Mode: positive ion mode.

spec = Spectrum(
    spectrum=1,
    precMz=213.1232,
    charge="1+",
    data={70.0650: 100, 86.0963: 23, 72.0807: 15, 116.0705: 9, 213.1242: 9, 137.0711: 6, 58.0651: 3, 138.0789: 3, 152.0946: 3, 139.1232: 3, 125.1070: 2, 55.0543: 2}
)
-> The ion is C10H17N2O3+. Likely class: Carboxylic acids and derivatives. Retention 6.0 min. CE 50.
Peak formulas, by exact mass: 70.0650: C4H8N+ | 72.0807: C4H10N+ | 86.0963: C5H12N+ | 116.0705: C5H10NO2+ (loss of C5H7NO) | 137.0711: C7H9N2O+ (loss of C3H8O2) | 213.1242: precursor

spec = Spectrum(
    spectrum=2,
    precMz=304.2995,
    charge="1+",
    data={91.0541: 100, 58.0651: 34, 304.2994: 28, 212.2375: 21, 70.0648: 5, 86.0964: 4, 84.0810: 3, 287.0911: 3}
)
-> The ion is C21H38N+. Likely class: Benzene and substituted derivatives. Retention 6.0 min. CE 50.
Peak formulas, by exact mass: 58.0651: C3H8N+ | 70.0648: C4H8N+ | 91.0541: C7H7+ | 212.2375: C14H30N+ (loss of C7H8) | 304.2994: precursor

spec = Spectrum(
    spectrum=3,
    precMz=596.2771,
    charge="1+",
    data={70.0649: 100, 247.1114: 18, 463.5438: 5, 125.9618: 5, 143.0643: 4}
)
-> No confident match or formula. Retention 6.0 min. CE 50.

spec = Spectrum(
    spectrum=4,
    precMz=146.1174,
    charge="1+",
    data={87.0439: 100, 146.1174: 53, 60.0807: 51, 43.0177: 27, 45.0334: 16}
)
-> The ion is C7H16NO2+. Retention 6.0 min. CE 50.
Peak formulas, by exact mass: 43.0177: C2H3O+ | 45.0334: C2H5O+ | 60.0807: C3H10N+ (loss of C4H6O2) | 87.0439: C4H7O2+ (loss of C3H9N) | 146.1174: precursor

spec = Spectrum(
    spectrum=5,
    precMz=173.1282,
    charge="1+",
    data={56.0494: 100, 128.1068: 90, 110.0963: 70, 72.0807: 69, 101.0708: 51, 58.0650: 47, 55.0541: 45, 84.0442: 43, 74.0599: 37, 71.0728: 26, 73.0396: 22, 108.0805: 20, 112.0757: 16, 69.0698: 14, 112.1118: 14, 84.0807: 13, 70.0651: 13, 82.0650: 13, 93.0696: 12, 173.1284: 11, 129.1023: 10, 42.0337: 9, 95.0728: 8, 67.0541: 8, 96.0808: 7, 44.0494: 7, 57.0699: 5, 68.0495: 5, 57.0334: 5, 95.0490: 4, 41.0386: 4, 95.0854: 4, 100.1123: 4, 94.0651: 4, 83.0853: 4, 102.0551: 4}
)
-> The ion is C8H17N2O2+. Retention 6.0 min. CE 50.
Peak formulas, by exact mass: 41.0386: C3H5+ | 42.0337: C2H4N+ | 44.0494: C2H6N+ | 55.0541: C4H7+ | 56.0494: C3H6N+ | 57.0334: C3H5O+ | 57.0699: C4H9+ | 58.0650: C3H8N+ | 67.0541: C5H7+ | 68.0495: C4H6N+ | 69.0698: C5H9+ | 70.0651: C4H8N+ | 72.0807: C4H10N+ | 73.0396: C2H5N2O+ | 74.0599: C3H8NO+ (loss of C5H9NO) | 82.0650: C5H8N+ (loss of C3H9NO2) | 84.0442: C4H6NO+ (loss of C4H11NO) | 84.0807: C5H10N+ (loss of C3H7NO2) | 93.0696: C7H9+ (loss of CH8N2O2) | 95.0490: C6H7O+ (loss of C2H10N2O) | 95.0854: C7H11+ (loss of CH6N2O2) | 96.0808: C6H10N+ (loss of C2H7NO2) | 100.1123: C6H14N+ (loss of C2H3NO2) | 101.0708: C4H9N2O+ (loss of C4H8O) | 108.0805: C7H10N+ (loss of CH7NO2) | 110.0963: C7H12N+ (loss of CH5NO2) | 112.0757: C6H10NO+ (loss of C2H7NO) | 112.1118: C7H14N+ (loss of CH3NO2) | 128.1068: C7H14NO+ (loss of CH3NO) | 129.1023: C6H13N2O+ (loss of C2H4O) | 173.1284: precursor

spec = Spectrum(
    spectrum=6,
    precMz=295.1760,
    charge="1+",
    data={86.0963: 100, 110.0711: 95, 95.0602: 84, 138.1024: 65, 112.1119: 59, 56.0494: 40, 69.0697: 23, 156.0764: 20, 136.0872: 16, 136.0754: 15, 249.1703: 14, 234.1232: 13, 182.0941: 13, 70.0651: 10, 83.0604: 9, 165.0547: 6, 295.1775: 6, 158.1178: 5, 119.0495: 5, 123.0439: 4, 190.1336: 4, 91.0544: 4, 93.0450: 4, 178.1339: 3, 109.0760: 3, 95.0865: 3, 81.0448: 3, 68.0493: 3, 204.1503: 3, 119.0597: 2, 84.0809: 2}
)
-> Likely formula C14H22N4O3 ([M+H]+, ion C14H23N4O3+). Likely class: Carboxylic acids and derivatives. Retention 6.0 min. CE 50.
Peak formulas, by exact mass: 56.0494: C3H6N+ | 69.0697: C5H9+ | 70.0651: C4H8N+ | 83.0604: C4H7N2+ | 86.0963: C5H12N+ | 95.0602: C5H7N2+ | 110.0711: C5H8N3+ | 112.1119: C7H14N+ | 119.0495: C8H7O+ | 123.0439: C7H7O2+ | 136.0754: C8H10NO+ | 136.0872: C7H10N3+ | 138.1024: C7H12N3+ | 156.0764: C6H10N3O2+ | 158.1178: C8H16NO2+ | 165.0547: C9H9O3+ | 182.0941: C10H14O3+• | 190.1336: C11H16N3+ | 234.1232: C12H16N3O2+ (loss of C2H7NO) | 249.1703: C13H21N4O+ (loss of CH2O2) | 295.1775: precursor

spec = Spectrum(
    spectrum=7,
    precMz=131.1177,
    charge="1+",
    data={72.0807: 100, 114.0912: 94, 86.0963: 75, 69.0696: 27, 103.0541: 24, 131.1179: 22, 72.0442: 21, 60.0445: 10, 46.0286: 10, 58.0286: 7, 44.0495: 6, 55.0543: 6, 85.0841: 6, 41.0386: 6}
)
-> Likely formula C6H14N2O ([M+H]+, ion C6H15N2O+). Likely class: Carboxylic acids and derivatives. Retention 6.0 min. CE 50.
Peak formulas, by exact mass: 41.0386: C3H5+ (loss of C3H10N2O) | 44.0495: C2H6N+ (loss of C4H9NO) | 46.0286: CH4NO+ (loss of C5H11N) | 55.0543: C4H7+ (loss of C2H8N2O) | 58.0286: C2H4NO+ (loss of C4H11N) | 60.0445: C2H6NO+ (loss of C4H9N) | 69.0696: C5H9+ (loss of CH6N2O) | 72.0442: C3H6NO+ (loss of C3H9N) | 72.0807: C4H10N+ (loss of C2H5NO) | 86.0963: C5H12N+ (loss of CH3NO) | 114.0912: C6H12NO+ (loss of NH3) | 131.1179: precursor
Chance of each structure for C6H14N2O [M+H]+: 12% N-acetylputrescine, CC(=O)NCCCCN | 4% N-(5-aminopentyl)formamide, NCCCCCNC=O | 84% not listed

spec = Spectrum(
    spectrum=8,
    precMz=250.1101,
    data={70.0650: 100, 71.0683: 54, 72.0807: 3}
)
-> No annotation. Retention 6.0 min. CE 50.

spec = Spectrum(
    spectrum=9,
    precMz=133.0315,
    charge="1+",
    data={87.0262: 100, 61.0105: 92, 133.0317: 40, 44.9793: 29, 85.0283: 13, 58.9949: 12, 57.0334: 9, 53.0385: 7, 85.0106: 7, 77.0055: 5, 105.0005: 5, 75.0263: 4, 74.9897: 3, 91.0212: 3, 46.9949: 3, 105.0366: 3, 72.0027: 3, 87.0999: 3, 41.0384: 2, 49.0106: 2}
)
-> The ion is C5H9O2S+. Retention 6.0 min. CE 50.
Peak formulas, by exact mass: 44.9793: CHS+ (loss of C4H8O2) | 53.0385: C4H5+ (loss of CH4O2S) | 57.0334: C3H5O+ (loss of C2H4OS) | 58.9949: C2H3S+ (loss of C3H6O2) | 61.0105: C2H5S+ (loss of C3H4O2) | 77.0055: C2H5OS+ (loss of C3H4O) | 85.0106: C4H5S+ (loss of CH4O2) | 85.0283: C4H5O2+ (loss of CH4S) | 87.0262: C4H7S+ (loss of CH2O2) | 105.0005: C3H5O2S+ (loss of C2H4) | 133.0317: precursor

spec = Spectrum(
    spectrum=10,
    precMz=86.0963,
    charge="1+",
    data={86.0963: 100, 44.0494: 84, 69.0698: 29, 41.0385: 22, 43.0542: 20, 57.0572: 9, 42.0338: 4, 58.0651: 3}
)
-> The ion is C5H12N+. Retention 6.0 min. CE 50.
Peak formulas, by exact mass: 41.0385: C3H5+ (loss of C2H7N) | 42.0338: C2H4N+ (loss of C3H8) | 43.0542: C3H7+ (loss of C2H5N) | 44.0494: C2H6N+ (loss of C3H6) | 69.0698: C5H9+ (loss of NH3) | 86.0963: precursor

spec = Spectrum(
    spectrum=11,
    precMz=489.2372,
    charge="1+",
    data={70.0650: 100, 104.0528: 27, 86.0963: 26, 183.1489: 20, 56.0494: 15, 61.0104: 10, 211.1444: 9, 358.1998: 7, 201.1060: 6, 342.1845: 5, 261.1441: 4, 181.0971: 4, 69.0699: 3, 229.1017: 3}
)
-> Likely formula C21H36N4O7S ([M+H]+, ion C21H37N4O7S+). Likely class: Polypeptides. Retention 6.0 min. CE 50.
Peak formulas, by exact mass: 56.0494: C3H6N+ | 61.0104: C2H5S+ | 70.0650: C4H8N+ | 86.0963: C5H12N+ | 104.0528: C4H10NS+ | 183.1489: C10H19N2O+ | 201.1060: C9H17N2OS+ | 211.1444: C11H19N2O2+ | 261.1441: C11H21N2O5+ | 342.1845: C16H28N3O3S+ | 358.1998: C13H32N3O6S+
Chance of each structure for C21H36N4O7S [M+H]+: 15% CCC(C)C(NC(=O)C1CCCN1C(=O)C(N)CCSC)C(=O)NC(CCC(=O)O)C(=O)O (in silico) | 85% not listed

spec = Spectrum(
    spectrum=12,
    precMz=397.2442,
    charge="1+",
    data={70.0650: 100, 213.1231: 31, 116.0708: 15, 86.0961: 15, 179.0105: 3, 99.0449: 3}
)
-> Likely formula C19H32N4O5 ([M+H]+, ion C19H33N4O5+). Likely class: Polypeptides. Retention 6.0 min. CE 50.
Peak formulas, by exact mass: 70.0650: C4H8N+ | 86.0961: C5H12N+ | 116.0708: C5H10NO2+ | 213.1231: C10H17N2O3+
Chance of each structure for C19H32N4O5 [M+H]+: 5% CC(C)CC(N)C(=O)NC(C)C(=O)N1CCCC1C(=O)N1CCCC1C(=O)O (in silico) | 4% CC(C)CC(NC(=O)C(C)N)C(=O)N1CCCC1C(=O)N1CCCC1C(=O)O (in silico) | 4% CCC(C)C(NC(=O)C(C)N)C(=O)N1CCCC1C(=O)N1CCCC1C(=O)O (in silico) | 3% CCC(C)C(N)C(=O)NC(C)C(=O)N1CCCC1C(=O)N1CCCC1C(=O)O (in silico) | 84% not listed

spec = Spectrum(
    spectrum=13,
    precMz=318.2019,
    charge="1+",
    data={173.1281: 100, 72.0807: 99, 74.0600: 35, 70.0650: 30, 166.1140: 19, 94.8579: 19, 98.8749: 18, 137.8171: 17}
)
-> Likely formula C14H27N3O5 ([M+H]+, ion C14H28N3O5+). Likely class: Polypeptides. Retention 6.0 min. CE 50.
Peak formulas, by exact mass: 70.0650: C4H8N+ | 72.0807: C4H10N+ | 74.0600: C3H8NO+ | 173.1281: C8H17N2O2+
Chance of each structure for C14H27N3O5 [M+H]+: 49% Thr-Val-Val, CC(C)C(NC(=O)C(NC(=O)C(N)C(C)O)C(C)C)C(=O)O | 51% not listed

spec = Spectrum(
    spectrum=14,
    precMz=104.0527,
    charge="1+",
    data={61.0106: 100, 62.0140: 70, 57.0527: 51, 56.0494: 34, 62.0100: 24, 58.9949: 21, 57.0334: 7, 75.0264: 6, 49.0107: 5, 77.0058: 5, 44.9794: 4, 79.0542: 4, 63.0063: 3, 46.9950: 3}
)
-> The ion is C4H10NS+. Possibly formed in the source. Retention 6.0 min. CE 50.
Peak formulas, by exact mass: 44.9794: CHS+ (loss of C3H9N) | 49.0107: CH5S+ (loss of C3H5N) | 56.0494: C3H6N+ (loss of CH4S) | 58.9949: C2H3S+ (loss of C2H7N) | 61.0106: C2H5S+ (loss of C2H5N) | 75.0264: C3H7S+ (loss of CH3N)

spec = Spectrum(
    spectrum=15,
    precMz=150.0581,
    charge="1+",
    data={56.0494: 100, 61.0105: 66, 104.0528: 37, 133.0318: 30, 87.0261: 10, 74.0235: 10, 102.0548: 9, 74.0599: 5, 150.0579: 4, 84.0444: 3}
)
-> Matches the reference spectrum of Methionine. Formula C5H11NO2S, ion [M+H]+, structure CSCCC(N)C(=O)O. Class: Carboxylic acids and derivatives. Retention 6.1 min. CE 50.
Peak formulas, by exact mass: 56.0494: C3H6N+ (loss of C2H6O2S) | 61.0105: C2H5S+ (loss of C3H7NO2) | 74.0235: C2H4NO2+ (loss of C3H8S) | 74.0599: C3H8NO+ (loss of C2H4OS) | 84.0444: C4H6NO+ (loss of CH6OS) | 87.0261: C4H7S+ (loss of CH5NO2) | 102.0548: C4H8NO2+ (loss of CH4S) | 104.0528: C4H10NS+ (loss of CH2O2) | 133.0318: C5H9O2S+ (loss of NH3) | 150.0579: precursor

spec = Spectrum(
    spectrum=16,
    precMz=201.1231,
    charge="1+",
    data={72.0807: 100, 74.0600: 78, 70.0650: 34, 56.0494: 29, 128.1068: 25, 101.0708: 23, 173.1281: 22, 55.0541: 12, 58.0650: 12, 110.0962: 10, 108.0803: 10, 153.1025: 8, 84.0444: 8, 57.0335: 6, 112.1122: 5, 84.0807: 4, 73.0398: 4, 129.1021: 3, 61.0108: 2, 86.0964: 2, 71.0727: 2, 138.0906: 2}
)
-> The ion is C9H17N2O3+. Retention 6.1 min. CE 50.
Peak formulas, by exact mass: 55.0541: C4H7+ | 56.0494: C3H6N+ | 57.0335: C3H5O+ | 58.0650: C3H8N+ | 70.0650: C4H8N+ | 72.0807: C4H10N+ | 74.0600: C3H8NO+ | 84.0444: C4H6NO+ | 84.0807: C5H10N+ | 101.0708: C4H9N2O+ | 108.0803: C7H10N+ (loss of C2H7NO3) | 110.0962: C7H12N+ (loss of C2H5NO3) | 112.1122: C7H14N+ (loss of C2H3NO3) | 128.1068: C7H14NO+ (loss of C2H3NO2) | 153.1025: C8H13N2O+ (loss of CH4O2) | 173.1281: C8H17N2O2+ (loss of CO)

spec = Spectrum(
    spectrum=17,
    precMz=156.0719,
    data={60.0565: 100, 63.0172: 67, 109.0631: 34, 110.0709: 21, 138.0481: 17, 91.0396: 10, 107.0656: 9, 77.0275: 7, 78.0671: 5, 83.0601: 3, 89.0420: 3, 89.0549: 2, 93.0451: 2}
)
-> Unknown. Retention 6.1 min. CE 50.

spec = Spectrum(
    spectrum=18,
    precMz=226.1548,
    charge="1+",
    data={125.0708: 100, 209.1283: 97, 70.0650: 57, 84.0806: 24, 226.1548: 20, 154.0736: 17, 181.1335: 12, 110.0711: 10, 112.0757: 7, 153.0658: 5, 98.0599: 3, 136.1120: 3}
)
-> The ion is C11H20N3O2+. Likely class: Carboxylic acids and derivatives. Retention 6.1 min. CE 50.
Peak formulas, by exact mass: 70.0650: C4H8N+ | 84.0806: C5H10N+ | 110.0711: C5H8N3+ | 112.0757: C6H10NO+ | 125.0708: C6H9N2O+ | 153.0658: C7H9N2O2+ (loss of C4H11N) | 154.0736: C7H10N2O2+• | 181.1335: C10H17N2O+ (loss of CH3NO) | 209.1283: C11H17N2O2+ (loss of NH3) | 226.1548: precursor

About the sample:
Species: Escherichia coli
MS platform: Thermo Orbitrap Exploris 240
Sample: time: 4 h; treatment: untreated growth control; material: culture supernatant; strain: clinical isolate
Dataset: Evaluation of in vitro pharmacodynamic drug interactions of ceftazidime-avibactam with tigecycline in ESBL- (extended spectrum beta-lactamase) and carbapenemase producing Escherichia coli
